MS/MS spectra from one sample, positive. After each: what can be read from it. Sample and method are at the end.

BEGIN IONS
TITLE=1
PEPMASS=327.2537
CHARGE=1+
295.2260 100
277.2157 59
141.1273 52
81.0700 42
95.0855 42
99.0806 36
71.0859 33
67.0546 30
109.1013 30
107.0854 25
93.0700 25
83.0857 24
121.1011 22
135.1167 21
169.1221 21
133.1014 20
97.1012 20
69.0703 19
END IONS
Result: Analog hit: FA 18:1;O methyl ester | [M+H-H2O]+ | delta +31.9898 | +O2. Ion formula C19H35O4+. Most simply two more oxygens, position undetermined. The link is tentative. Elutes at 4.9 min.
Assigned peaks: 67.0546: C5H7+; 69.0703: C5H9+; 71.0859: C5H11+; 81.0700: C6H9+; 83.0857: C6H11+; 93.0700: C7H9+; 95.0855: C7H11+; 97.1012: C7H13+; 107.0854: C8H11+; 109.1013: C8H13+; 135.1167: C10H15+; 169.1221: C10H17O2+; 277.2157: C18H29O2+ loss of CH6O2; 295.2260: C18H31O3+ loss of CH4O

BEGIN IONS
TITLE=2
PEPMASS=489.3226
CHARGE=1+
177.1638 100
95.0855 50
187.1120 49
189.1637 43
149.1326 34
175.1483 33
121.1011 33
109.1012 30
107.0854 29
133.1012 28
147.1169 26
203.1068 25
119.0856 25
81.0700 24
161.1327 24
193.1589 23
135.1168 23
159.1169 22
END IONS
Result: The ion is C29H45O6+. Elutes at 4.9 min.
Assigned peaks: 81.0700: C6H9+; 95.0855: C7H11+; 107.0854: C8H11+; 109.1012: C8H13+; 119.0856: C9H11+; 135.1168: C10H15+; 147.1169: C11H15+; 149.1326: C11H17+; 159.1169: C12H15+; 161.1327: C12H17+; 175.1483: C13H19+; 177.1638: C13H21+; 187.1120: C13H15O+; 189.1637: C14H21+; 193.1589: C13H21O+; 203.1068: C13H15O2+

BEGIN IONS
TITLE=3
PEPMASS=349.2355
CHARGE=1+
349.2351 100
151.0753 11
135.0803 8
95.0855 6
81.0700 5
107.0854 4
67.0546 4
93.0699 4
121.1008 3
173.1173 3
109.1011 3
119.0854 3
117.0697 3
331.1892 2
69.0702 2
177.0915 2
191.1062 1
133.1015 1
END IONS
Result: Likely formula C19H34O4 ([M+Na]+, ion C19H34NaO4+). This ion alone may not settle the call. Elutes at 4.9 min.
Assigned peaks: 67.0546: C5H7+; 69.0702: C5H9+; 81.0700: C6H9+; 93.0699: C7H9+; 95.0855: C7H11+; 107.0854: C8H11+; 109.1011: C8H13+; 117.0697: C9H9+; 119.0854: C9H11+; 135.0803: C9H11O+; 151.0753: C9H11O2+; 173.1173: C9H17O3+; 177.0915: C11H13O2+; 191.1062: C12H15O2+; 349.2351: C19H34NaO4+ (precursor)

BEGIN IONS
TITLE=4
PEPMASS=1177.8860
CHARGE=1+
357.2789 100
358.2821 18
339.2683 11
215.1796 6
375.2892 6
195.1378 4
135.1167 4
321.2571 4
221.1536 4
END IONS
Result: No annotation. Elutes at 5.0 min.

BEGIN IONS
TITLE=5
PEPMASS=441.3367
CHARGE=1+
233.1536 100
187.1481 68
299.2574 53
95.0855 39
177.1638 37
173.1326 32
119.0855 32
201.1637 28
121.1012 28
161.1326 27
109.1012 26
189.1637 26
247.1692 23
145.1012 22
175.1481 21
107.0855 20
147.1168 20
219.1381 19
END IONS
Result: The ion is C29H45O3+. Class: Prenol lipids. Elutes at 5.0 min.
Assigned peaks: 95.0855: C7H11+; 107.0855: C8H11+; 109.1012: C8H13+; 119.0855: C9H11+; 145.1012: C11H13+; 147.1168: C11H15+; 161.1326: C12H17+; 173.1326: C13H17+; 175.1481: C13H19+; 177.1638: C13H21+; 187.1481: C14H19+; 189.1637: C14H21+; 201.1637: C15H21+; 219.1381: C14H19O2+; 233.1536: C15H21O2+; 247.1692: C16H23O2+; 299.2574: C18H35O3+

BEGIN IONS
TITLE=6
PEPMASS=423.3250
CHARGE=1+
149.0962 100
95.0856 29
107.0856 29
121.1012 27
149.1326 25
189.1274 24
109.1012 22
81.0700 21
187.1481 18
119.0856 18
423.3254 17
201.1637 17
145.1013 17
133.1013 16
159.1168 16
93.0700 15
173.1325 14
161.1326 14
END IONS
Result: The ion is C29H43O2+. Class: Prenol lipids. Elutes at 5.0 min.
Assigned peaks: 81.0700: C6H9+; 93.0700: C7H9+; 95.0856: C7H11+; 107.0856: C8H11+; 109.1012: C8H13+; 119.0856: C9H11+; 145.1013: C11H13+; 149.0962: C10H13O+; 149.1326: C11H17+; 159.1168: C12H15+; 161.1326: C12H17+; 173.1325: C13H17+; 187.1481: C14H19+; 189.1274: C13H17O+; 201.1637: C15H21+; 423.3254: C29H43O2+ (precursor)

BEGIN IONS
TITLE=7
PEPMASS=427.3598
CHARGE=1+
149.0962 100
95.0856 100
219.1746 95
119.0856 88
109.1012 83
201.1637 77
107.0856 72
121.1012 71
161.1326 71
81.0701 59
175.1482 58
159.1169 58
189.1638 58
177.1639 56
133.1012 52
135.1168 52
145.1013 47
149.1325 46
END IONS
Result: The ion is C29H47O2+. Class: Prenol lipids. Elutes at 5.0 min.
Assigned peaks: 81.0701: C6H9+; 95.0856: C7H11+; 107.0856: C8H11+; 109.1012: C8H13+; 119.0856: C9H11+; 135.1168: C10H15+; 145.1013: C11H13+; 149.0962: C10H13O+; 149.1325: C11H17+; 159.1169: C12H15+; 161.1326: C12H17+; 175.1482: C13H19+; 177.1639: C13H21+; 189.1638: C14H21+; 201.1637: C15H21+; 219.1746: C15H23O+

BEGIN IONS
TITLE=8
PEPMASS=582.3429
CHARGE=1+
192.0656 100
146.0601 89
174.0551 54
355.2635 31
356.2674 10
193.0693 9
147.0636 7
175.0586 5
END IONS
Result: Likely formula C34H47NO7 ([M+H]+, ion C34H48NO7+). Class: Steroids and steroid derivatives. Elutes at 5.0 min.
Assigned peaks: 146.0601: C9H8NO+; 174.0551: C10H8NO2+; 192.0656: C10H10NO3+; 355.2635: C24H35O2+
Chance of each structure for C34H47NO7 [M+H]+: CC(CCC(=O)O)C1CCC2C3C(O)CC4CC(OC(=O)CC5C(=O)Nc6ccccc65)CCC4(C)C3CC(O)C12C (in silico), p=17%; none of these, p=83%

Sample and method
Organism or sample type: Mus musculus
Mass spectrometer: Q Exactive
Preparation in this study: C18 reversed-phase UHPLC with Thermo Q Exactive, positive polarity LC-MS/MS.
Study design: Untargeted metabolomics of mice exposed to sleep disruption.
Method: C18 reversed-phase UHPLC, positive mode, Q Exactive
Treatment: sleep disruption (group not specified)
Strain: C57BL/6N
Data set: ONR MouseStudy
Accession: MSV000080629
